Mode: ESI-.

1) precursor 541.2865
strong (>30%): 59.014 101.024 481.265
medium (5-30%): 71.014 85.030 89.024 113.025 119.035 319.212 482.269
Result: The ion is C24H45O13-. Energy setting: 27.5.
Peaks: 481.265: C22H41O11- (loss of C2H4O2) | 119.035: C4H7O4- | 113.025: C5H5O3- | 101.024: C4H5O3- | 89.024: C3H5O3- | 85.030: C4H5O2- | 71.014: C3H3O2- | 59.014: C2H3O2-

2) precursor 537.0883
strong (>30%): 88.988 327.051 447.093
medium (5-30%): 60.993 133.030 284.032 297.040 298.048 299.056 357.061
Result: The ion is C23H21O15-. Energy setting: 27.5.
Peaks: 447.093: C21H19O11- (loss of C2H2O4) | 357.061: C18H13O8- | 327.051: C17H11O7- | 299.056: C16H11O6- | 297.040: C16H9O6- | 133.030: C8H5O2- | 88.988: C2HO4- | 60.993: CHO3-

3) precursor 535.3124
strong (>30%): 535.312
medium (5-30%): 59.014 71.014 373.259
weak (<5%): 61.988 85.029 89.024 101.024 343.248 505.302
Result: The ion is C26H47O11-. Energy setting: 27.5.
Peaks: 535.312: precursor | 505.302: C25H45O10- (loss of CH2O) | 373.259: C20H37O6- | 101.024: C4H5O3- | 89.024: C3H5O3- | 85.029: C4H5O2- | 71.014: C3H3O2- | 59.014: C2H3O2-

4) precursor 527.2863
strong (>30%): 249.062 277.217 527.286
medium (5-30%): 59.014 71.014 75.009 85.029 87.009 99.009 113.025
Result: The ion is C27H43O10-. Energy setting: 27.5.
Peaks: 527.286: precursor | 277.217: C18H29O2- | 249.062: C9H13O8- | 113.025: C5H5O3- | 99.009: C4H3O3- | 87.009: C3H3O3- | 85.029: C4H5O2- | 75.009: C2H3O3- | 71.014: C3H3O2- | 59.014: C2H3O2-

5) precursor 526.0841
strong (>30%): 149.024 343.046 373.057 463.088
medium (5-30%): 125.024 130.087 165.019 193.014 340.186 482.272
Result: Formula C21H21NO15 ([M-H]-), rings plus double bonds: 12. No structure assigned. Energy setting: 27.5.
Peaks: 373.057: C18H13O9- | 343.046: C17H11O8- | 193.014: C9H5O5- | 165.019: C8H5O4- | 149.024: C8H5O3- | 130.087: C6H12NO2- | 125.024: C6H5O3-

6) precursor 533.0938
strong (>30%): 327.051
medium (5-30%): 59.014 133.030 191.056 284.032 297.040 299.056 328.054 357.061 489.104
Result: Ion C24H21O14-, likely [M-H]- of C24H22O14; structure open. Energy setting: 27.5.
Peaks: 489.104: C23H21O12- (loss of CO2) | 357.061: C18H13O8- | 327.051: C17H11O7- | 299.056: C16H11O6- | 297.040: C16H9O6- | 284.032: C15H8O6-• | 191.056: C7H11O6- | 133.030: C8H5O2- | 59.014: C2H3O2-
Ranked candidates for C24H22O14 [M-H]-: O=C(O)CC(=O)OCC1OC(c2c(O)cc3oc(-c4ccc(O)c(O)c4)cc(=O)c3c2O)C(O)C(O)C1O (12%) | O=C(O)CC(=O)OCC1OC(c2c(O)cc(O)c3c(=O)cc(-c4ccc(O)c(O)c4)oc23)C(O)C(O)C1O (in silico) (11%) | O=C(O)CC(=O)OC1C(c2c(O)cc(O)c3c(=O)cc(-c4ccc(O)c(O)c4)oc23)OC(CO)C(O)C1O (3%) | none of these (74%)

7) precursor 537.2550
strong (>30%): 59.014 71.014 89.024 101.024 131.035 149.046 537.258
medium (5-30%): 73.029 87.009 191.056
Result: Ion C24H41O13-, likely [M-H]- of C24H42O13; structure open. Energy setting: 27.5.
Peaks: 537.258: precursor | 191.056: C7H11O6- | 149.046: C5H9O5- | 131.035: C5H7O4- | 101.024: C4H5O3- | 89.024: C3H5O3- | 87.009: C3H3O3- | 73.029: C3H5O2- | 71.014: C3H3O2- | 59.014: C2H3O2-

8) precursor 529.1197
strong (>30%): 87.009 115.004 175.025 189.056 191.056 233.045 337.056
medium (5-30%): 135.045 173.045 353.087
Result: The ion is C22H25O15-. Energy setting: 27.5.
Peaks: 337.056: C15H13O9- | 233.045: C12H9O5- | 191.056: C7H11O6- | 189.056: C11H9O3- | 175.025: C6H7O6- | 173.045: C7H9O5- | 135.045: C8H7O2- | 115.004: C4H3O4- | 87.009: C3H3O3-

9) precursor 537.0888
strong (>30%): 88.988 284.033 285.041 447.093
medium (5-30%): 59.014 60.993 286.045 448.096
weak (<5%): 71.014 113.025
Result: Best ion formula, uncertain: C23H21O15-. Energy setting: 27.5.
Peaks: 447.093: C21H19O11- (loss of C2H2O4) | 285.041: C15H9O6- | 284.033: C15H8O6-• | 88.988: C2HO4- | 71.014: C3H3O2- | 60.993: CHO3- | 59.014: C2H3O2-

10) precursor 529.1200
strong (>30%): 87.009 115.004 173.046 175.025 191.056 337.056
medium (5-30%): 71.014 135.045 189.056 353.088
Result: The ion is C22H25O15-. Energy setting: 27.5.
Peaks: 353.088: C16H17O9- | 337.056: C15H13O9- | 191.056: C7H11O6- | 189.056: C11H9O3- | 175.025: C6H7O6- | 173.046: C7H9O5- | 135.045: C8H7O2- | 115.004: C4H3O4- | 87.009: C3H3O3- | 71.014: C3H3O2-

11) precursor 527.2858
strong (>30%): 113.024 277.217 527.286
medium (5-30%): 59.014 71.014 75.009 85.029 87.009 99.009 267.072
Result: Ion C27H43O10-, likely [M-H]- of C27H44O10; structure open. Energy setting: 27.5.
Peaks: 527.286: precursor | 277.217: C18H29O2- | 267.072: C9H15O9- | 113.024: C5H5O3- | 99.009: C4H3O3- | 87.009: C3H3O3- | 85.029: C4H5O2- | 75.009: C2H3O3- | 71.014: C3H3O2- | 59.014: C2H3O2-
Ranked candidates for C27H44O10 [M-H]-: CCC=CCC=CCC=CCCCCCCCC(=O)OCC(O)COC1OC(C(=O)O)C(O)C(O)C1O (in silico) (15%) | CCC=CCC=CCC=CCCCCCCCC(=O)OCC(CO)OC1OC(C(=O)O)C(O)C(O)C1O (in silico) (3%) | none of these (82%)

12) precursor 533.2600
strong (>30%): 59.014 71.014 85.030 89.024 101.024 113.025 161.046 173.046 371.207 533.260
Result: The ion is C25H41O12-. Energy setting: 27.5.
Peaks: 533.260: precursor | 371.207: C19H31O7- | 173.046: C7H9O5- | 161.046: C6H9O5- | 113.025: C5H5O3- | 101.024: C4H5O3- | 89.024: C3H5O3- | 85.030: C4H5O2- | 71.014: C3H3O2- | 59.014: C2H3O2-

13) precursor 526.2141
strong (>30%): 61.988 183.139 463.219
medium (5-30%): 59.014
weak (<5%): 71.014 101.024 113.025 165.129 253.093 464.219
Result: The ion is C21H36NO14-. Energy setting: 27.5.
Peaks: 183.139: C11H19O2- | 101.024: C4H5O3- | 71.014: C3H3O2- | 59.014: C2H3O2-

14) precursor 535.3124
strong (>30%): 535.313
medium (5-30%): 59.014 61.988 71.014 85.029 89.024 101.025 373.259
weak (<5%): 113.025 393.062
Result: The ion is C26H47O11-. Energy setting: 27.5.
Peaks: 535.313: precursor | 373.259: C20H37O6- | 113.025: C5H5O3- | 101.025: C4H5O3- | 89.024: C3H5O3- | 85.029: C4H5O2- | 71.014: C3H3O2- | 59.014: C2H3O2-

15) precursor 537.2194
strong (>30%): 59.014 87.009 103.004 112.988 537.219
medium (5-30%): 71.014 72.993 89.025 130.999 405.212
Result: The ion is C23H37O14-. Energy setting: 27.5.
Peaks: 537.219: precursor | 130.999: C4H3O5- | 112.988: C4HO4- | 103.004: C3H3O4- | 89.025: C3H5O3- | 87.009: C3H3O3- | 72.993: C2HO3- | 71.014: C3H3O2- | 59.014: C2H3O2-

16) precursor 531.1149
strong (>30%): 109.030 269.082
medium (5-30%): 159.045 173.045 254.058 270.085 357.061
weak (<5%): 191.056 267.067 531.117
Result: Ion C25H23O13-, likely [M-H]- of C25H24O13; structure open. Energy setting: 27.5.
Peaks: 531.117: precursor | 357.061: C18H13O8- | 269.082: C16H13O4- | 173.045: C7H9O5- | 159.045: C10H7O2- | 109.030: C6H5O2-
Ranked candidates for C25H24O13 [M-H]-: O=C(O)CC1OCC(O)C(O)C1OC(=O)C1=Cc2cc(O)c(O)cc2C(c2ccc(O)c(O)c2)C1C(=O)O (21%) | none of these (79%)

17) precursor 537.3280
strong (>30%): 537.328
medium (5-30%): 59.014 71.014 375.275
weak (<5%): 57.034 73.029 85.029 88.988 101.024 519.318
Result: The ion is C26H49O11-. Energy setting: 27.5.
Peaks: 537.328: precursor | 519.318: C26H47O10- (loss of H2O) | 375.275: C20H39O6- | 101.024: C4H5O3- | 88.988: C2HO4- | 85.029: C4H5O2- | 73.029: C3H5O2- | 71.014: C3H3O2- | 59.014: C2H3O2- | 57.034: C3H5O-

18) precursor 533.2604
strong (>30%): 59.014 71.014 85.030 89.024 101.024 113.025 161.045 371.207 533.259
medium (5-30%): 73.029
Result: The ion is C25H41O12-. Energy setting: 27.5.
Peaks: 533.259: precursor | 371.207: C19H31O7- | 161.045: C6H9O5- | 113.025: C5H5O3- | 101.024: C4H5O3- | 89.024: C3H5O3- | 85.030: C4H5O2- | 73.029: C3H5O2- | 71.014: C3H3O2- | 59.014: C2H3O2-

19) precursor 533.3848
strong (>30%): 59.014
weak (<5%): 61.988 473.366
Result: The ion is C32H53O6-. Energy setting: 27.5.
Peaks: 59.014: C2H3O2-

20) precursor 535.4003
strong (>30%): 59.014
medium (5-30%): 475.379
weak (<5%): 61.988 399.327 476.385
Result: The ion is C32H55O6-. Energy setting: 27.5.
Peaks: 475.379: C30H51O4- (loss of C2H4O2) | 399.327: C27H43O2- | 59.014: C2H3O2-

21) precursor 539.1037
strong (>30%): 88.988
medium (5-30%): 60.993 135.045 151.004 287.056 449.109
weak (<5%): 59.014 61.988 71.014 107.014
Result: Level 4: C23H24O15 | [M-H]-. Energy setting: 27.5.
Peaks: 449.109: C21H21O11- (loss of C2H2O4) | 287.056: C15H11O6- | 135.045: C8H7O2- | 88.988: C2HO4- | 60.993: CHO3-

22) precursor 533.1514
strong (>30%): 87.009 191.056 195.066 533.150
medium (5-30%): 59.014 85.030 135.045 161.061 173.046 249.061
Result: The ion is C22H29O15-. Energy setting: 27.5.
Peaks: 533.150: precursor | 249.061: C9H13O8- | 195.066: C10H11O4- | 191.056: C7H11O6- | 173.046: C7H9O5- | 161.061: C10H9O2- | 135.045: C8H7O2- | 87.009: C3H3O3- | 85.030: C4H5O2- | 59.014: C2H3O2-

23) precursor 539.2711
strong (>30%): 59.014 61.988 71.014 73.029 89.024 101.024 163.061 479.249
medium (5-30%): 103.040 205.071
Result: The ion is C24H43O13-. Class: Fatty Acyls. Energy setting: 27.5.
Peaks: 205.071: C8H13O6- | 163.061: C6H11O5- | 103.040: C4H7O3- | 101.024: C4H5O3- | 89.024: C3H5O3- | 73.029: C3H5O2- | 71.014: C3H3O2- | 59.014: C2H3O2-

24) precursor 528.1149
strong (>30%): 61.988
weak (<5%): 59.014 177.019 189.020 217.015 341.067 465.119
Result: The ion is best explained as C25H22NO12-. Energy setting: 27.5.

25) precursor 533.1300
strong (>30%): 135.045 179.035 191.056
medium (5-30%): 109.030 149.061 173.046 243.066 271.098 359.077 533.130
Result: Ion C25H25O13-, likely [M-H]- of C25H26O13; structure open. Class: Organooxygen compounds. Energy setting: 27.5.
Peaks: 533.130: precursor | 359.077: C18H15O8- | 271.098: C16H15O4- | 243.066: C14H11O4- | 191.056: C7H11O6- | 179.035: C9H7O4- | 173.046: C7H9O5- | 149.061: C9H9O2- | 135.045: C8H7O2- | 109.030: C6H5O2-

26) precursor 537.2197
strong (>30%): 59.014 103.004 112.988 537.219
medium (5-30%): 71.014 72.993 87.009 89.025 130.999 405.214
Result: Ion C23H37O14-, likely [M-H]- of C23H38O14; structure open. Energy setting: 27.5.
Peaks: 537.219: precursor | 405.214: C19H33O9- | 130.999: C4H3O5- | 112.988: C4HO4- | 103.004: C3H3O4- | 89.025: C3H5O3- | 87.009: C3H3O3- | 72.993: C2HO3- | 71.014: C3H3O2- | 59.014: C2H3O2-

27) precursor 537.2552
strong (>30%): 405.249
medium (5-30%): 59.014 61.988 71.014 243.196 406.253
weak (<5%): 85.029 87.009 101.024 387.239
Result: Best ion formula, uncertain: C24H41O13-. Energy setting: 27.5.
Peaks: 405.249: C20H37O8- | 243.196: C14H27O3- | 87.009: C3H3O3- | 71.014: C3H3O2- | 59.014: C2H3O2-

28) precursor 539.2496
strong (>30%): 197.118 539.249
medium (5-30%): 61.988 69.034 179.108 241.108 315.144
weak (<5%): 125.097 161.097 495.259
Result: The ion is C27H39O11-. Energy setting: 27.5.
Peaks: 539.249: precursor | 241.108: C12H17O5- | 197.118: C11H17O3- | 179.108: C11H15O2- | 161.097: C11H13O- | 125.097: C8H13O- | 69.034: C4H5O-

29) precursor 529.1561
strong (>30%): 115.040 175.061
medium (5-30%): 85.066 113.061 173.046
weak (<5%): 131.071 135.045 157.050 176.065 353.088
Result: Best ion formula, uncertain: C23H29O14-. Energy setting: 27.5.
Peaks: 353.088: C16H17O9- | 175.061: C7H11O5- | 173.046: C7H9O5- | 115.040: C5H7O3- | 113.061: C6H9O2- | 85.066: C5H9O-

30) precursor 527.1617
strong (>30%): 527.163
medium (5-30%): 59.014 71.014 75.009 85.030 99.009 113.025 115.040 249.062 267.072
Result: Best ion formula, uncertain: C20H31O16-. Energy setting: 27.5.
Peaks: 527.163: precursor | 267.072: C9H15O9- | 249.062: C9H13O8- | 115.040: C5H7O3- | 113.025: C5H5O3- | 99.009: C4H3O3- | 85.030: C4H5O2- | 75.009: C2H3O3- | 71.014: C3H3O2- | 59.014: C2H3O2-

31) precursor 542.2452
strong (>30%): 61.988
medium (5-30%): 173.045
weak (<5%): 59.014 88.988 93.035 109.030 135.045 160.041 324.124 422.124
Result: The ion is best explained as C22H40NO14-. Energy setting: 27.5.
Peaks: 173.045: C7H9O5- | 59.014: C2H3O2-

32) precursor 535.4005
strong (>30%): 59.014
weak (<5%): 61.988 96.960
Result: The ion is C32H55O6-. Energy setting: 27.5.
Peaks: 59.014: C2H3O2-

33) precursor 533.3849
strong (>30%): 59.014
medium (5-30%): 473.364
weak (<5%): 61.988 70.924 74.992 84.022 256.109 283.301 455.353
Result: The ion is C32H53O6-. Energy setting: 27.5.
Peaks: 473.364: C30H49O4- (loss of C2H4O2) | 455.353: C30H47O3- (loss of C2H6O3) | 59.014: C2H3O2-

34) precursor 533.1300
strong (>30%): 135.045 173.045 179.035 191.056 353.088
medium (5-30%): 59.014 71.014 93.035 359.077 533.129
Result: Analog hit: 3,4-di-O-caffeoylquinic acid | O=C(C=Cc1ccc(O)c(O)c1)OC1CC(O)(C(=O)O)CC(O)C1OC(=O)C=Cc1ccc(O)c(O)c1 | [M-H]- | delta +18.0106 | +H2O. That gives C25H25O13-. Likely change: water added: a hydrated form, or a less dehydrated ion of the same compound. The link is tentative. Energy setting: 27.5.
Peaks: 533.129: precursor | 353.088: C16H17O9- | 191.056: C7H11O6- | 179.035: C9H7O4- | 173.045: C7H9O5- | 135.045: C8H7O2- | 93.035: C6H5O- | 71.014: C3H3O2- | 59.014: C2H3O2-

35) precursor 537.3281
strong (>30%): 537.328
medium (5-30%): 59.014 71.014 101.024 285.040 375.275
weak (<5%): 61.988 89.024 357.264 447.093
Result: The ion is C26H49O11-. Energy setting: 27.5.
Peaks: 537.328: precursor | 375.275: C20H39O6- | 357.264: C20H37O5- | 101.024: C4H5O3- | 89.024: C3H5O3- | 71.014: C3H3O2- | 59.014: C2H3O2-

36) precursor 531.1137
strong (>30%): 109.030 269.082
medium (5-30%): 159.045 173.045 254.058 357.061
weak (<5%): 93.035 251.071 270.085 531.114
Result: Ion C25H23O13-, likely [M-H]- of C25H24O13; structure open. Energy setting: 27.5.
Peaks: 531.114: precursor | 357.061: C18H13O8- | 269.082: C16H13O4- | 173.045: C7H9O5- | 159.045: C10H7O2- | 109.030: C6H5O2- | 93.035: C6H5O-
Ranked candidates for C25H24O13 [M-H]-: O=C(O)CC1OCC(O)C(O)C1OC(=O)C1=Cc2cc(O)c(O)cc2C(c2ccc(O)c(O)c2)C1C(=O)O (21%) | none of these (79%)

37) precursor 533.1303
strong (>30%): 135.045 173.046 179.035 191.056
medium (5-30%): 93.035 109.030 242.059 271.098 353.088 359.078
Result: Ion C25H25O13-, likely [M-H]- of C25H26O13; structure open. Class: Organooxygen compounds. Energy setting: 27.5.
Peaks: 359.078: C18H15O8- | 353.088: C16H17O9- | 271.098: C16H15O4- | 242.059: C14H10O4-• | 191.056: C7H11O6- | 179.035: C9H7O4- | 173.046: C7H9O5- | 135.045: C8H7O2- | 109.030: C6H5O2- | 93.035: C6H5O-

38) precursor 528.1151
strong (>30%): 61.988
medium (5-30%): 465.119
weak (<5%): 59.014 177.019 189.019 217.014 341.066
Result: The ion is best explained as C25H22NO12-. Energy setting: 27.5.
Peaks: 341.066: C18H13O7-

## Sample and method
Species named by the depositors: Tamarindus indica
Acquired on: Q Exactive
Dataset: Reference metabolome of Tamarindus indica, several tissues, redundant spectra removed
